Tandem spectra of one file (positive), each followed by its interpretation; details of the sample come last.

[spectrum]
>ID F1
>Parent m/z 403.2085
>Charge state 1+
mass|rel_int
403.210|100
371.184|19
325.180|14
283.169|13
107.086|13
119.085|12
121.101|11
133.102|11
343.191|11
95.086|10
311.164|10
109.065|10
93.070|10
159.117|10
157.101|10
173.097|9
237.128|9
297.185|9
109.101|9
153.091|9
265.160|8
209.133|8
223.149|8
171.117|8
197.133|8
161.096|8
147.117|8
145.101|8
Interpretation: The ion is C23H31O6+. Observed at 345 s.
Peak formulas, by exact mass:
  93.070 = C7H9+
  95.086 = C7H11+
  107.086 = C8H11+
  109.065 = C7H9O+
  109.101 = C8H13+
  119.085 = C9H11+
  121.101 = C9H13+
  133.102 = C10H13+
  145.101 = C11H13+
  147.117 = C11H15+
  153.091 = C9H13O2+
  157.101 = C12H13+
  159.117 = C12H15+
  161.096 = C11H13O+
  171.117 = C13H15+
  173.097 = C12H13O+
  197.133 = C15H17+
  209.133 = C16H17+
  223.149 = C17H19+
  237.128 = C17H17O+
  265.160 = C19H21O+
  283.169 = C19H23O2+
  297.185 = C20H25O2+
  311.164 = C20H23O3+ (loss of C3H8O3)
  325.180 = C21H25O3+ (loss of C2H6O3)
  343.191 = C21H27O4+ (loss of C2H4O2)
  371.184 = C22H27O5+ (loss of CH4O)
  403.210 = precursor

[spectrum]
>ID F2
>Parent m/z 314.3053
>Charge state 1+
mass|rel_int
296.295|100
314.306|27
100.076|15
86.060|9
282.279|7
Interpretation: Ion C19H40NO2+, likely [M+H]+ of C19H39NO2; structure open. Observed at 346 s.
Peak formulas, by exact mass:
  86.060 = C4H8NO+
  100.076 = C5H10NO+
  282.279 = C18H36NO+ (loss of CH4O)
  296.295 = C19H38NO+ (loss of H2O)
  314.306 = precursor

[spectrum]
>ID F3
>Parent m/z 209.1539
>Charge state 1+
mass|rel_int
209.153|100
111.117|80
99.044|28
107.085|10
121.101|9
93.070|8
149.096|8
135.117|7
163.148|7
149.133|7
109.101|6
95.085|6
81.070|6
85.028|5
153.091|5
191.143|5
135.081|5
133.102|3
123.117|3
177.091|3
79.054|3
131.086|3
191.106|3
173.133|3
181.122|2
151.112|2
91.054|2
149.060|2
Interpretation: The ion is C13H21O2+. Observed at 346 s.
Peak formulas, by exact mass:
  81.070 = C6H9+
  85.028 = C4H5O2+
  93.070 = C7H9+
  95.085 = C7H11+
  99.044 = C5H7O2+
  107.085 = C8H11+
  109.101 = C8H13+
  111.117 = C8H15+ (loss of C5H6O2)
  121.101 = C9H13+ (loss of C4H8O2)
  135.081 = C9H11O+ (loss of C4H10O)
  135.117 = C10H15+ (loss of C3H6O2)
  149.096 = C10H13O+ (loss of C3H8O)
  149.133 = C11H17+ (loss of C2H4O2)
  153.091 = C9H13O2+ (loss of C4H8)
  163.148 = C12H19+ (loss of CH2O2)
  191.143 = C13H19O+ (loss of H2O)
  209.153 = precursor

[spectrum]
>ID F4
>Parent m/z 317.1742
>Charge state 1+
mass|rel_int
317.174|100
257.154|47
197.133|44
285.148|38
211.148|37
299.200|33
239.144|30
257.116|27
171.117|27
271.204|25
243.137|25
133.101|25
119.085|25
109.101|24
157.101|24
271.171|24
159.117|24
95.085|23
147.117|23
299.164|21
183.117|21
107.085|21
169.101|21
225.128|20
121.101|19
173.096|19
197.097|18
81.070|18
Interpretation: The ion is C19H25O4+. Observed at 346 s.
Peak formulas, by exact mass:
  81.070 = C6H9+
  95.085 = C7H11+
  107.085 = C8H11+
  109.101 = C8H13+
  119.085 = C9H11+
  121.101 = C9H13+
  133.101 = C10H13+
  147.117 = C11H15+
  157.101 = C12H13+
  159.117 = C12H15+
  169.101 = C13H13+
  171.117 = C13H15+
  173.096 = C12H13O+
  183.117 = C14H15+
  197.097 = C14H13O+
  197.133 = C15H17+
  211.148 = C16H19+
  225.128 = C16H17O+ (loss of C3H8O3)
  239.144 = C17H19O+ (loss of C2H6O3)
  243.137 = C16H19O2+ (loss of C3H6O2)
  257.116 = C16H17O3+ (loss of C3H8O)
  257.154 = C17H21O2+ (loss of C2H4O2)
  285.148 = C18H21O3+ (loss of CH4O)
  299.164 = C19H23O3+ (loss of H2O)
  317.174 = precursor

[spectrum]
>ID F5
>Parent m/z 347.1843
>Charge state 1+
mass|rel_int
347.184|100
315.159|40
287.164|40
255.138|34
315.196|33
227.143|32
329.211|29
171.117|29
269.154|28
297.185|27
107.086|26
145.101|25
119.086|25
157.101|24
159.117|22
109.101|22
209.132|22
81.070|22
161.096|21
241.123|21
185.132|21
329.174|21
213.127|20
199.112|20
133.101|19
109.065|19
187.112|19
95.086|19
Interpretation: The ion is C20H27O5+. Observed at 347 s.
Peak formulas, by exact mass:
  81.070 = C6H9+
  95.086 = C7H11+
  107.086 = C8H11+
  109.065 = C7H9O+
  109.101 = C8H13+
  119.086 = C9H11+
  133.101 = C10H13+
  145.101 = C11H13+
  157.101 = C12H13+
  159.117 = C12H15+
  161.096 = C11H13O+
  171.117 = C13H15+
  185.132 = C14H17+
  187.112 = C13H15O+
  199.112 = C14H15O+
  209.132 = C16H17+
  213.127 = C15H17O+
  227.143 = C16H19O+
  241.123 = C16H17O2+
  255.138 = C17H19O2+ (loss of C3H8O3)
  269.154 = C18H21O2+ (loss of C2H6O3)
  287.164 = C18H23O3+ (loss of C2H4O2)
  315.159 = C19H23O4+ (loss of CH4O)
  329.174 = C20H25O4+ (loss of H2O)
  347.184 = precursor

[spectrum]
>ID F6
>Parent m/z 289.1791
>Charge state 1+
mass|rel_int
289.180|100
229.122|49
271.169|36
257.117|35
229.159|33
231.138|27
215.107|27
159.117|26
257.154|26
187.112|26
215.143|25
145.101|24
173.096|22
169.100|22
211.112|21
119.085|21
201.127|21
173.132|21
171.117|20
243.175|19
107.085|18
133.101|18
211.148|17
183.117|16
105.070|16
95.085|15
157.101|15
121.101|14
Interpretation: The ion is C18H25O3+. Observed at 347 s.
Peak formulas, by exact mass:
  95.085 = C7H11+
  105.070 = C8H9+
  107.085 = C8H11+
  119.085 = C9H11+
  121.101 = C9H13+
  133.101 = C10H13+
  145.101 = C11H13+
  157.101 = C12H13+
  159.117 = C12H15+
  169.100 = C13H13+
  171.117 = C13H15+
  173.096 = C12H13O+
  173.132 = C13H17+
  183.117 = C14H15+
  187.112 = C13H15O+
  201.127 = C14H17O+ (loss of C4H8O2)
  211.112 = C15H15O+ (loss of C3H10O2)
  211.148 = C16H19+ (loss of C2H6O3)
  215.107 = C14H15O2+ (loss of C4H10O)
  215.143 = C15H19O+ (loss of C3H6O2)
  229.122 = C15H17O2+ (loss of C3H8O)
  229.159 = C16H21O+ (loss of C2H4O2)
  231.138 = C15H19O2+ (loss of C3H6O)
  243.175 = C17H23O+ (loss of CH2O2)
  257.154 = C17H21O2+ (loss of CH4O)
  271.169 = C18H23O2+ (loss of H2O)
  289.180 = precursor

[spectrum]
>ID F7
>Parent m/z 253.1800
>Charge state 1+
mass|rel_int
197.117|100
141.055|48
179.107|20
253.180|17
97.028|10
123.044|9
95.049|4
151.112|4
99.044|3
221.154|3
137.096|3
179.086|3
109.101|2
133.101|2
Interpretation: Ion C15H25O3+, likely [M+H]+ of C15H24O3; structure open. Observed at 347 s.
Peak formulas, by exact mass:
  95.049 = C6H7O+
  97.028 = C5H5O2+
  123.044 = C7H7O2+
  141.055 = C7H9O3+
  151.112 = C10H15O+
  179.107 = C11H15O2+ (loss of C4H10O)
  197.117 = C11H17O3+ (loss of C4H8)
  253.180 = precursor

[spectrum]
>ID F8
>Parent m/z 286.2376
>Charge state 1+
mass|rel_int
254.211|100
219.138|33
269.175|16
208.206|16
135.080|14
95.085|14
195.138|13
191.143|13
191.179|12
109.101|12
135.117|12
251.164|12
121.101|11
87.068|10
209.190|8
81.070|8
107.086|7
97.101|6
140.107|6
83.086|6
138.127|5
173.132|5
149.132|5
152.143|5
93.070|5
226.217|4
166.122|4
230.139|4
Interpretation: Ion C16H32NO3+, likely [M+H]+ of C16H31NO3; structure open. Observed at 347 s.
Peak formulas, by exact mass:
  81.070 = C6H9+
  83.086 = C6H11+
  93.070 = C7H9+
  95.085 = C7H11+
  97.101 = C7H13+
  107.086 = C8H11+
  109.101 = C8H13+
  121.101 = C9H13+
  135.080 = C9H11O+
  135.117 = C10H15+
  138.127 = C9H16N+
  140.107 = C8H14NO+
  149.132 = C11H17+
  152.143 = C10H18N+
  173.132 = C13H17+
  191.143 = C13H19O+ (loss of C3H13NO2)
  191.179 = C14H23+ (loss of C2H9NO3)
  208.206 = C14H26N+ (loss of C2H6O3)
  209.190 = C14H25O+ (loss of C2H7NO2)
  226.217 = C14H28NO+ (loss of C2H4O2)
  254.211 = C15H28NO2+ (loss of CH4O)

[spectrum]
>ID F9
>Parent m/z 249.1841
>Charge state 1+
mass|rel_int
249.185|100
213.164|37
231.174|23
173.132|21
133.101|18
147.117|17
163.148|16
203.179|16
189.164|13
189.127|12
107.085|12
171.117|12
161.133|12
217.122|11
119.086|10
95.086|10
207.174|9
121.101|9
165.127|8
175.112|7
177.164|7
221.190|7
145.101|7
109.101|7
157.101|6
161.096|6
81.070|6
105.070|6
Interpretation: The ion is C16H25O2+. Observed at 348 s.
Peak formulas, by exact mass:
  81.070 = C6H9+
  95.086 = C7H11+
  105.070 = C8H9+
  107.085 = C8H11+
  109.101 = C8H13+
  119.086 = C9H11+
  121.101 = C9H13+
  133.101 = C10H13+
  145.101 = C11H13+
  147.117 = C11H15+
  161.096 = C11H13O+ (loss of C5H12O)
  161.133 = C12H17+ (loss of C4H8O2)
  163.148 = C12H19+ (loss of C4H6O2)
  165.127 = C11H17O+ (loss of C5H8O)
  171.117 = C13H15+ (loss of C3H10O2)
  173.132 = C13H17+ (loss of C3H8O2)
  175.112 = C12H15O+ (loss of C4H10O)
  177.164 = C13H21+ (loss of C3H4O2)
  189.127 = C13H17O+ (loss of C3H8O)
  189.164 = C14H21+ (loss of C2H4O2)
  203.179 = C15H23+ (loss of CH2O2)
  207.174 = C14H23O+ (loss of C2H2O)
  213.164 = C16H21+ (loss of 2 H2O)
  221.190 = C15H25O+ (loss of CO)
  231.174 = C16H23O+ (loss of H2O)
  249.185 = precursor

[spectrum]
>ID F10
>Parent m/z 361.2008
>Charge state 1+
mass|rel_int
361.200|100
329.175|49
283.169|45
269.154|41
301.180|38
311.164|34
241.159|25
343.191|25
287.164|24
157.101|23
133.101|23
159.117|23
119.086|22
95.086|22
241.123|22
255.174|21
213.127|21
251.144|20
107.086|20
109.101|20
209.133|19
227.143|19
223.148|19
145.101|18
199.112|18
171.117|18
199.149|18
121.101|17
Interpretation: The ion is C21H29O5+. Observed at 349 s.
Peak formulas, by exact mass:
  95.086 = C7H11+
  107.086 = C8H11+
  109.101 = C8H13+
  119.086 = C9H11+
  121.101 = C9H13+
  133.101 = C10H13+
  145.101 = C11H13+
  157.101 = C12H13+
  159.117 = C12H15+
  171.117 = C13H15+
  199.112 = C14H15O+
  199.149 = C15H19+
  209.133 = C16H17+
  213.127 = C15H17O+
  223.148 = C17H19+
  227.143 = C16H19O+
  241.123 = C16H17O2+
  241.159 = C17H21O+
  251.144 = C18H19O+
  255.174 = C18H23O+
  269.154 = C18H21O2+ (loss of C3H8O3)
  283.169 = C19H23O2+ (loss of C2H6O3)
  287.164 = C18H23O3+ (loss of C3H6O2)
  301.180 = C19H25O3+ (loss of C2H4O2)
  311.164 = C20H23O3+ (loss of CH6O2)
  329.175 = C20H25O4+ (loss of CH4O)
  343.191 = C21H27O4+ (loss of H2O)
  361.200 = precursor

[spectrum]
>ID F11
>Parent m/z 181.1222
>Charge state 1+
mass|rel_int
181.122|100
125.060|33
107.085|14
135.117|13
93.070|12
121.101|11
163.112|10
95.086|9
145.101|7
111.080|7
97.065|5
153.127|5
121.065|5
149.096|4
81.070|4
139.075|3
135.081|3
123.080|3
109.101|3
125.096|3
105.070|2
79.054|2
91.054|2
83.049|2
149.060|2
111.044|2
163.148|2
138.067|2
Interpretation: Ion C11H17O2+, likely [M+H]+ of C11H16O2; structure open. Observed at 349 s.
Peak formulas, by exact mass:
  79.054 = C6H7+
  81.070 = C6H9+
  83.049 = C5H7O+ (loss of C6H10O)
  91.054 = C7H7+ (loss of C4H10O2)
  93.070 = C7H9+ (loss of C4H8O2)
  95.086 = C7H11+ (loss of C4H6O2)
  97.065 = C6H9O+ (loss of C5H8O)
  105.070 = C8H9+ (loss of C3H8O2)
  107.085 = C8H11+ (loss of C3H6O2)
  109.101 = C8H13+ (loss of C3H4O2)
  111.044 = C6H7O2+ (loss of C5H10)
  111.080 = C7H11O+ (loss of C4H6O)
  121.065 = C8H9O+ (loss of C3H8O)
  121.101 = C9H13+ (loss of C2H4O2)
  123.080 = C8H11O+ (loss of C3H6O)
  125.060 = C7H9O2+ (loss of C4H8)
  125.096 = C8H13O+ (loss of C3H4O)
  135.081 = C9H11O+ (loss of C2H6O)
  135.117 = C10H15+ (loss of CH2O2)
  139.075 = C8H11O2+ (loss of C3H6)
  145.101 = C11H13+ (loss of 2 H2O)
  149.096 = C10H13O+ (loss of CH4O)
  153.127 = C10H17O+ (loss of CO)
  163.112 = C11H15O+ (loss of H2O)
  181.122 = precursor

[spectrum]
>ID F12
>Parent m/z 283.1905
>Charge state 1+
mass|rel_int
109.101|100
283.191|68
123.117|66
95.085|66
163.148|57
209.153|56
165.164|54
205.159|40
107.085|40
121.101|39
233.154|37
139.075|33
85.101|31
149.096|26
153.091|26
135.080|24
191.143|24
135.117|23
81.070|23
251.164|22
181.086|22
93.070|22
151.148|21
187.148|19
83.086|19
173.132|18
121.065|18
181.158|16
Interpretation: The ion is C16H27O4+. Observed at 350 s.
Peak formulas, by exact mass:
  81.070 = C6H9+
  83.086 = C6H11+
  85.101 = C6H13+
  93.070 = C7H9+
  95.085 = C7H11+
  107.085 = C8H11+
  109.101 = C8H13+
  121.065 = C8H9O+
  121.101 = C9H13+
  123.117 = C9H15+
  135.080 = C9H11O+
  135.117 = C10H15+
  139.075 = C8H11O2+
  149.096 = C10H13O+
  151.148 = C11H19+
  153.091 = C9H13O2+
  163.148 = C12H19+
  165.164 = C12H21+
  173.132 = C13H17+
  181.086 = C10H13O3+
  181.158 = C12H21O+
  187.148 = C14H19+ (loss of C2H8O4)
  191.143 = C13H19O+ (loss of C3H8O3)
  205.159 = C14H21O+ (loss of C2H6O3)
  209.153 = C13H21O2+ (loss of C3H6O2)
  233.154 = C15H21O2+ (loss of CH6O2)
  251.164 = C15H23O3+ (loss of CH4O)
  283.191 = precursor

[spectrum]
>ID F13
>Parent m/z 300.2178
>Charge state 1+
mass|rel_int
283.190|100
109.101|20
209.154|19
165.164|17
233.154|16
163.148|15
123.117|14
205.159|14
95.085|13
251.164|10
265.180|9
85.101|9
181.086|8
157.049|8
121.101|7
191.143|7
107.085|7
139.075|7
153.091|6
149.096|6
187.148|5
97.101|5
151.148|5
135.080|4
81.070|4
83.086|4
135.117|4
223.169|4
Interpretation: Ion C16H30NO4+, likely [M+NH4]+ of C16H26O4; structure open. Observed at 351 s.
Peak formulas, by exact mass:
  81.070 = C6H9+
  83.086 = C6H11+
  85.101 = C6H13+
  95.085 = C7H11+
  97.101 = C7H13+
  107.085 = C8H11+
  109.101 = C8H13+
  121.101 = C9H13+
  123.117 = C9H15+
  135.080 = C9H11O+
  135.117 = C10H15+
  139.075 = C8H11O2+
  149.096 = C10H13O+
  151.148 = C11H19+
  153.091 = C9H13O2+
  157.049 = C7H9O4+
  163.148 = C12H19+
  165.164 = C12H21+
  187.148 = C14H19+
  191.143 = C13H19O+
  205.159 = C14H21O+ (loss of C2H9NO3)
  209.154 = C13H21O2+ (loss of C3H9NO2)
  223.169 = C14H23O2+ (loss of C2H7NO2)
  233.154 = C15H21O2+ (loss of CH9NO2)
  251.164 = C15H23O3+ (loss of CH7NO)
  265.180 = C16H25O3+ (loss of H2O + NH3)
  283.190 = C16H27O4+ (loss of NH3)

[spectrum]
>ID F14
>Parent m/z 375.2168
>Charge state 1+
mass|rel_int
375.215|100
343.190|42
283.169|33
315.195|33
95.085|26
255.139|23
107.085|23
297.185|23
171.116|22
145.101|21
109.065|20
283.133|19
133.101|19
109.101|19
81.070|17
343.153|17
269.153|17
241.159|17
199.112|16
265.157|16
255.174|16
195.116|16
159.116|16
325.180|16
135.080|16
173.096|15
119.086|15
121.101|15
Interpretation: The ion is C22H31O5+. Observed at 352 s.
Peak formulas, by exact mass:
  81.070 = C6H9+
  95.085 = C7H11+
  107.085 = C8H11+
  109.065 = C7H9O+
  109.101 = C8H13+
  119.086 = C9H11+
  121.101 = C9H13+
  133.101 = C10H13+
  135.080 = C9H11O+
  145.101 = C11H13+
  159.116 = C12H15+
  171.116 = C13H15+
  173.096 = C12H13O+
  195.116 = C15H15+
  199.112 = C14H15O+
  241.159 = C17H21O+
  255.139 = C17H19O2+
  255.174 = C18H23O+
  269.153 = C18H21O2+
  283.169 = C19H23O2+ (loss of C3H8O3)
  297.185 = C20H25O2+ (loss of C2H6O3)
  315.195 = C20H27O3+ (loss of C2H4O2)
  325.180 = C21H25O3+ (loss of CH6O2)
  343.190 = C21H27O4+ (loss of CH4O)
  375.215 = precursor

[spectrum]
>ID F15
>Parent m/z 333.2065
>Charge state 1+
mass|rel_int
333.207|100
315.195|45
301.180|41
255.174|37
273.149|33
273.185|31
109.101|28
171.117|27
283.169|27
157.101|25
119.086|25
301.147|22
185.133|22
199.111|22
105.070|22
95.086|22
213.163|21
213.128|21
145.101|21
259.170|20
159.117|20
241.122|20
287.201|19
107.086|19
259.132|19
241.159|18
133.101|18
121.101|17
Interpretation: The ion is C20H29O4+. Observed at 352 s.
Peak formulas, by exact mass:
  95.086 = C7H11+
  105.070 = C8H9+
  107.086 = C8H11+
  109.101 = C8H13+
  119.086 = C9H11+
  121.101 = C9H13+
  133.101 = C10H13+
  145.101 = C11H13+
  157.101 = C12H13+
  159.117 = C12H15+
  171.117 = C13H15+
  185.133 = C14H17+
  199.111 = C14H15O+
  213.128 = C15H17O+
  213.163 = C16H21+
  241.159 = C17H21O+ (loss of C3H8O3)
  255.174 = C18H23O+ (loss of C2H6O3)
  259.132 = C16H19O3+ (loss of C4H10O)
  259.170 = C17H23O2+ (loss of C3H6O2)
  273.149 = C17H21O3+ (loss of C3H8O)
  273.185 = C18H25O2+ (loss of C2H4O2)
  283.169 = C19H23O2+ (loss of CH6O2)
  287.201 = C19H27O2+ (loss of CH2O2)
  301.180 = C19H25O3+ (loss of CH4O)
  315.195 = C20H27O3+ (loss of H2O)
  333.207 = precursor

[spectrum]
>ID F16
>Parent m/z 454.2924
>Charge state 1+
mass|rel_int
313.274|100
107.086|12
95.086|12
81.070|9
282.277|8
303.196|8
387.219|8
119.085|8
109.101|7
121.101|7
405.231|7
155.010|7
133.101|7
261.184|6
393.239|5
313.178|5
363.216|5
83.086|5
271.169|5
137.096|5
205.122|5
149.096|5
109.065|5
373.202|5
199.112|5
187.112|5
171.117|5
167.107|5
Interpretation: Level 3: LPE 16:0 | C21H44NO7P | [M+H]+. Branching and the place of the chain on the backbone are not determined. Observed at 354 s.
Peak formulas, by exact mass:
  81.070 = C6H9+
  83.086 = C6H11+
  95.086 = C7H11+
  107.086 = C8H11+
  109.065 = C7H9O+
  109.101 = C8H13+
  119.085 = C9H11+
  121.101 = C9H13+
  133.101 = C10H13+
  137.096 = C9H13O+
  149.096 = C10H13O+
  155.010 = C3H8O5P+
  167.107 = C10H15O2+
  171.117 = C13H15+
  187.112 = C13H15O+
  199.112 = C14H15O+
  205.122 = C13H17O2+
  303.196 = C19H27O3+
  313.178 = C13H30O6P+
  313.274 = C19H37O3+
  393.239 = C19H38O6P+ (loss of C2H7NO)

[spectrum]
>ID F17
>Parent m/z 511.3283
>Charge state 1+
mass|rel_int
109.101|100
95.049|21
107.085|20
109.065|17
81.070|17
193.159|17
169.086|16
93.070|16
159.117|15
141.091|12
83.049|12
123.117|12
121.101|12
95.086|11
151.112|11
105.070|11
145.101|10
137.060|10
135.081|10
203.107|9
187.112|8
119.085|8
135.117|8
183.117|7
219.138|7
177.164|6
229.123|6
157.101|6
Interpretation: Ion C28H47O8+, likely [M+H]+ of C28H46O8; structure open. Observed at 355 s.
Peak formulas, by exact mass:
  81.070 = C6H9+
  83.049 = C5H7O+
  93.070 = C7H9+
  95.049 = C6H7O+
  95.086 = C7H11+
  105.070 = C8H9+
  107.085 = C8H11+
  109.065 = C7H9O+
  109.101 = C8H13+
  119.085 = C9H11+
  121.101 = C9H13+
  123.117 = C9H15+
  135.081 = C9H11O+
  135.117 = C10H15+
  137.060 = C8H9O2+
  141.091 = C8H13O2+
  145.101 = C11H13+
  151.112 = C10H15O+
  157.101 = C12H13+
  159.117 = C12H15+
  169.086 = C9H13O3+
  177.164 = C13H21+
  183.117 = C14H15+
  187.112 = C13H15O+
  193.159 = C13H21O+
  203.107 = C13H15O2+
  219.138 = C14H19O2+
  229.123 = C15H17O2+

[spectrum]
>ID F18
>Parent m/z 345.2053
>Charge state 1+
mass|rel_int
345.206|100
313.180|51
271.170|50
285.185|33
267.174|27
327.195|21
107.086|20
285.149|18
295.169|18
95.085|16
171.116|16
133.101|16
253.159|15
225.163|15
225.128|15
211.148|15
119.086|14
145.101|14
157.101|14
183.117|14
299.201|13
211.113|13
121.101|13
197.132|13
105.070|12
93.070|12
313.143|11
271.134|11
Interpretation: The ion is C21H29O4+. Observed at 355 s.
Peak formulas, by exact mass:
  93.070 = C7H9+
  95.085 = C7H11+
  105.070 = C8H9+
  107.086 = C8H11+
  119.086 = C9H11+
  121.101 = C9H13+
  133.101 = C10H13+
  145.101 = C11H13+
  157.101 = C12H13+
  171.116 = C13H15+
  183.117 = C14H15+
  197.132 = C15H17+
  211.113 = C15H15O+
  211.148 = C16H19+
  225.128 = C16H17O+
  225.163 = C17H21+
  253.159 = C18H21O+ (loss of C3H8O3)
  267.174 = C19H23O+ (loss of C2H6O3)
  271.134 = C17H19O3+ (loss of C4H10O)
  271.170 = C18H23O2+ (loss of C3H6O2)
  285.149 = C18H21O3+ (loss of C3H8O)
  285.185 = C19H25O2+ (loss of C2H4O2)
  295.169 = C20H23O2+ (loss of CH6O2)
  299.201 = C20H27O2+ (loss of CH2O2)
  313.180 = C20H25O3+ (loss of CH4O)
  327.195 = C21H27O3+ (loss of H2O)
  345.206 = precursor

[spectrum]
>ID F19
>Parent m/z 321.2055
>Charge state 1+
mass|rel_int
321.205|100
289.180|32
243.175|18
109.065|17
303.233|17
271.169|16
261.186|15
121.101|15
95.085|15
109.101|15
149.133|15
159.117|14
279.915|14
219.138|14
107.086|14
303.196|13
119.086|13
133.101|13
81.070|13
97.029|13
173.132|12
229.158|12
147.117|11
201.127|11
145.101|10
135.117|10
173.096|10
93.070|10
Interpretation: The ion is C19H29O4+. Observed at 356 s.
Peak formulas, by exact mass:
  81.070 = C6H9+
  93.070 = C7H9+
  95.085 = C7H11+
  97.029 = C5H5O2+
  107.086 = C8H11+
  109.065 = C7H9O+
  109.101 = C8H13+
  119.086 = C9H11+
  121.101 = C9H13+
  133.101 = C10H13+
  135.117 = C10H15+
  145.101 = C11H13+
  147.117 = C11H15+
  149.133 = C11H17+
  159.117 = C12H15+
  173.096 = C12H13O+
  173.132 = C13H17+
  201.127 = C14H17O+
  219.138 = C14H19O2+
  229.158 = C16H21O+ (loss of C3H8O3)
  243.175 = C17H23O+ (loss of C2H6O3)
  261.186 = C17H25O2+ (loss of C2H4O2)
  271.169 = C18H23O2+ (loss of CH6O2)
  289.180 = C18H25O3+ (loss of CH4O)
  303.196 = C19H27O3+ (loss of H2O)
  321.205 = precursor

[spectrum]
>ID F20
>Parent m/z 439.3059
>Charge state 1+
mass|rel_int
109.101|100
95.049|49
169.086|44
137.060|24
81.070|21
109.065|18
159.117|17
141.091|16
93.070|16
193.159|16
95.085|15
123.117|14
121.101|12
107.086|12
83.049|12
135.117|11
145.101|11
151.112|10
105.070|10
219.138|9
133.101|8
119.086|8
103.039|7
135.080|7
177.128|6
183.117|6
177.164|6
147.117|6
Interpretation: Ion C25H43O6+, likely [M+H]+ of C25H42O6; structure open. Observed at 357 s.
Peak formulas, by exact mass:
  81.070 = C6H9+
  83.049 = C5H7O+
  93.070 = C7H9+
  95.049 = C6H7O+
  95.085 = C7H11+
  103.039 = C4H7O3+
  105.070 = C8H9+
  107.086 = C8H11+
  109.065 = C7H9O+
  109.101 = C8H13+
  119.086 = C9H11+
  121.101 = C9H13+
  123.117 = C9H15+
  133.101 = C10H13+
  135.080 = C9H11O+
  135.117 = C10H15+
  137.060 = C8H9O2+
  141.091 = C8H13O2+
  145.101 = C11H13+
  147.117 = C11H15+
  151.112 = C10H15O+
  159.117 = C12H15+
  169.086 = C9H13O3+
  177.128 = C12H17O+
  177.164 = C13H21+
  183.117 = C14H15+
  193.159 = C13H21O+
  219.138 = C14H19O2+

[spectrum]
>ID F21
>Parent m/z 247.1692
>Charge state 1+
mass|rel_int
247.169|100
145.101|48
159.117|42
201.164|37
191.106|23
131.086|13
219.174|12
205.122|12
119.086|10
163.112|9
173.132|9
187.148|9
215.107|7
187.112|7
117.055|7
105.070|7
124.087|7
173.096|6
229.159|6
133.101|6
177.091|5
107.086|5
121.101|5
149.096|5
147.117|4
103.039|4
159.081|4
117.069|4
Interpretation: The ion is C16H23O2+. Observed at 358 s.
Peak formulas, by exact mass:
  105.070 = C8H9+
  107.086 = C8H11+
  117.069 = C9H9+
  119.086 = C9H11+
  121.101 = C9H13+
  131.086 = C10H11+
  133.101 = C10H13+
  145.101 = C11H13+
  147.117 = C11H15+
  149.096 = C10H13O+ (loss of C6H10O)
  159.081 = C11H11O+ (loss of C5H12O)
  159.117 = C12H15+ (loss of C4H8O2)
  163.112 = C11H15O+ (loss of C5H8O)
  173.096 = C12H13O+ (loss of C4H10O)
  173.132 = C13H17+ (loss of C3H6O2)
  177.091 = C11H13O2+ (loss of C5H10)
  187.112 = C13H15O+ (loss of C3H8O)
  187.148 = C14H19+ (loss of C2H4O2)
  191.106 = C12H15O2+ (loss of C4H8)
  201.164 = C15H21+ (loss of CH2O2)
  205.122 = C13H17O2+ (loss of C3H6)
  219.174 = C15H23O+ (loss of CO)
  229.159 = C16H21O+ (loss of H2O)
  247.169 = precursor

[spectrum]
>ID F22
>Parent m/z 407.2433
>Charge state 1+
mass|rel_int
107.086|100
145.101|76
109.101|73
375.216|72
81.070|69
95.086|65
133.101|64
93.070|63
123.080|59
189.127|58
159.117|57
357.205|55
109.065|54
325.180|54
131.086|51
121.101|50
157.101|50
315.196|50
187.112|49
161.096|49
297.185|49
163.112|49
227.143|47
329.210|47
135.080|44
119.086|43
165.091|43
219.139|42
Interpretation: Ion C23H35O6+, likely [M+H]+ of C23H34O6; structure open. Observed at 359 s.
Peak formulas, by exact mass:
  81.070 = C6H9+
  93.070 = C7H9+
  95.086 = C7H11+
  107.086 = C8H11+
  109.065 = C7H9O+
  109.101 = C8H13+
  119.086 = C9H11+
  121.101 = C9H13+
  123.080 = C8H11O+
  131.086 = C10H11+
  133.101 = C10H13+
  135.080 = C9H11O+
  145.101 = C11H13+
  157.101 = C12H13+
  159.117 = C12H15+
  161.096 = C11H13O+
  163.112 = C11H15O+
  165.091 = C10H13O2+
  187.112 = C13H15O+
  189.127 = C13H17O+
  219.139 = C14H19O2+
  227.143 = C16H19O+
  297.185 = C20H25O2+
  315.196 = C20H27O3+ (loss of C3H8O3)
  325.180 = C21H25O3+ (loss of C2H10O3)
  329.210 = C21H29O3+ (loss of C2H6O3)
  357.205 = C22H29O4+ (loss of CH6O2)
  375.216 = C22H31O5+ (loss of CH4O)
Ranked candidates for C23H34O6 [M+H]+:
  COC1=CC(C)C2CC3OC(=O)CC4C(C)C(OC)C(OC)C(C2(C)C1=O)C34C, p=0.14
  COC1=CC(C)C2CC3OC(OC)CC4C(C)C5OCOC5C(C2(C)C1=O)C34C (in silico), p=0.08
  C=C1C(=O)CC2OC(=O)C(=C(O)C2CC)CCC2(C)CC(C)C(O2)C(C)C1OC, p=0.03
  other, p=0.75

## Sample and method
Source given for the study: environmental samples
Mass spectrometer: Q Exactive
Material: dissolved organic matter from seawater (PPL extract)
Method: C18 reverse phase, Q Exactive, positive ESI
Extract: solid phase extraction (PPL), methanol
Title: Lab ETNP 2017 and 2018
Tags: DOM, marine metabolomes
